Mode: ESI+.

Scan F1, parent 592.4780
5-30%:
117.0912 [C6H13O2+], 172.1394, 200.1701, 228.2021, 256.2337
>30%:
171.1375 [C10H19O2+], 199.1681 [C12H23O2+], 227.2008 [C14H27O2+], 255.2312 [C16H31O2+], 592.4793 [precursor]
Call: Likely formula C32H62O8 ([M+NH4]+, ion C32H66NO8+). (p = 0.92). Eluted at 8.7 min.
Candidates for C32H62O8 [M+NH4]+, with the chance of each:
  CCCCCCCCCCCCCC(=O)OCCOCCOCCOCCOCCOC(=O)CCCCCCC (in silico): 0.20
  CCCCCCCCCCCC(=O)OCCOCCOCCOCCOCCOC(=O)CCCCCCCCC: 0.04
  other: 0.76

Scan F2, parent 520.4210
<5%:
131.0700 [C6H11O3+], 227.2001, 313.3010
5-30%:
312.2975, 520.4214 [precursor]
>30%:
311.2936 [C20H39O2+]
Call: Likely formula C28H54O7 ([M+NH4]+, ion C28H58NO7+). Likely class: Carboxylic acids and derivatives. (p = 0.96). Eluted at 8.6 min.
Candidates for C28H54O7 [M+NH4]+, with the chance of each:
  CCCCCCCCCCCCCCCCCC(=O)OCCOCCOCCOCC(=O)OCC (in silico): 0.18
  other: 0.82

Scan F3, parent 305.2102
5-30%:
161.0933, 179.1058 [C11H15O2+], 219.1726 [C15H23O+ (loss of C4H6O2)], 232.1818 [C16H24O+•], 233.1866, 235.1687 [C15H23O2+ (loss of C4H6O)], 264.2044
>30%:
217.1575 [C15H21O+ (loss of C4H8O2)], 263.2010 [C17H27O2+ (loss of C2H2O)], 305.2094 [precursor]
Call: Composition C19H29O3+; not identified further. (p = 0.98). Eluted at 5.9 min.

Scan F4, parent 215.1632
5-30%:
81.0689 [C6H9+], 83.0854 [C6H11+], 119.0839, 135.1174 [C10H15+ (loss of C2H8O3)], 137.1316 [C10H17+ (loss of C2H6O3)], 198.1561
>30%:
95.0848 [C7H11+], 161.1310, 179.1410, 197.1531 [C12H21O2+ (loss of H2O)]
Call: Likely formula C12H22O3 ([M+H]+, ion C12H23O3+). (p = 0.98). Eluted at 5.1 min.

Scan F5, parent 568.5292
5-30%:
137.1322 [C10H17+], 310.3152, 326.2754, 551.5321, 552.5356, 566.5557
>30%:
282.2791 [C18H36NO+], 300.2906 [C18H38NO2+], 550.5205 [C35H68NO3+ (loss of H2O)], 568.5323 [precursor]
Call: Composition C35H70NO4+; not identified further. (p = 0.93). Eluted at 9.7 min.

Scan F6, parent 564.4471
<5%:
103.0381, 227.1997, 541.3712
5-30%:
131.0692 [C6H11O3+], 312.2973, 564.4484 [precursor]
>30%:
311.2941 [C20H39O2+]
Call: Likely formula C30H58O8 ([M+NH4]+, ion C30H62NO8+). Likely class: Carboxylic acids and derivatives. (p = 0.99). Eluted at 8.6 min.
Candidates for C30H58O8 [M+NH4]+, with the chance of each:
  CCCCCCCCCCCCCCCCCC(=O)OCCOCCOCCOCCOCC(=O)OCC (in silico): 0.14
  CCCCCCCCCCCCCCCCCC(=O)OCCOCCOCCOCCOCCC(=O)OC: 0.07
  other: 0.79

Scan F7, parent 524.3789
<5%:
89.0567, 103.0371, 403.2828
5-30%:
131.0697 [C6H11O3+], 228.2020, 463.3052
>30%:
227.2001 [C14H27O2+], 524.3796 [precursor]
Call: Likely formula C26H50O9 ([M+NH4]+, ion C26H54NO9+). (p = 0.99). Eluted at 7.0 min.
Candidates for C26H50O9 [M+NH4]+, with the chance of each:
  CCCCCCCCCCCC(=O)OCCOCCOCCOCCOCCOCC(=O)OCC (in silico): 0.10
  CCCCCCCCCCCC(=O)OCCOCCOCCOCCOCCOCCOC(C)=O: 0.04
  CCCCCCCCCCCC(=O)OCCOCCOCCOCCOCCOCCC(=O)OC: 0.03
  other: 0.83

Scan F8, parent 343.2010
<5%:
136.1107, 139.1309, 176.0698 [C10H10NO2+], 205.0731, 214.0868 [C13H12NO2+], 243.1149 [C19H15+], 325.1910 [C20H25N2O2+ (loss of H2O)], 326.1949
5-30%:
138.1269 [C9H16N+]
>30%:
343.2010 [precursor]
Call: Likely formula C20H26N2O3 ([M+H]+, ion C20H27N2O3+). (p = 0.81). Eluted at 2.9 min.
Candidates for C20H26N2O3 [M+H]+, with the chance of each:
  CCC1CN2CCC1CC2C(=O)C1CC(=O)Nc2ccc(OC)cc21: 0.35
  other: 0.65

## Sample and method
Organism or sample type: Homo sapiens
Mass spectrometer: maXis
Study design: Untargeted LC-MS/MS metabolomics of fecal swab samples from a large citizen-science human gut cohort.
Clinical group: healthy
Extract: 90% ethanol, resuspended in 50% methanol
Material: feces
Dataset: AmericanGut3K dataset
Keywords: Fecal
